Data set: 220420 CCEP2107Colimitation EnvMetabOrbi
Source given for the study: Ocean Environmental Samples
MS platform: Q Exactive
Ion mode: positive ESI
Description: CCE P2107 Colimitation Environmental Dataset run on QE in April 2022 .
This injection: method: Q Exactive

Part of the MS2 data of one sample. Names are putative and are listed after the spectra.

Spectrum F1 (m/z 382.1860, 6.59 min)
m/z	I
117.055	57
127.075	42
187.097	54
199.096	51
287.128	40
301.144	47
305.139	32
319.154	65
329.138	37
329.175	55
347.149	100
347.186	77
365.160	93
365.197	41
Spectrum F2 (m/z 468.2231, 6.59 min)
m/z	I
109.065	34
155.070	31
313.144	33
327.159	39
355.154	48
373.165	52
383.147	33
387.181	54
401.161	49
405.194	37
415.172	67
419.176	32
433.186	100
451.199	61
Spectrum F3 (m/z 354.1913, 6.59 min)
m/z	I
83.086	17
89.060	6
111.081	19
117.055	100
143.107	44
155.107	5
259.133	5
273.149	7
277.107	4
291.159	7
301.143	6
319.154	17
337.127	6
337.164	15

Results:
F1 (382.1860): Ion C19H28NO7+, likely [M+NH4]+ of C19H24O7; structure open.
F2 (468.2231): Ion C23H34NO9+, likely [M+NH4]+ of C23H30O9; structure open. Confidence 0.97.
F3 (354.1913): Ion C18H28NO6+, likely [M+NH4]+ of C18H24O6; structure open. Confidence 0.95.
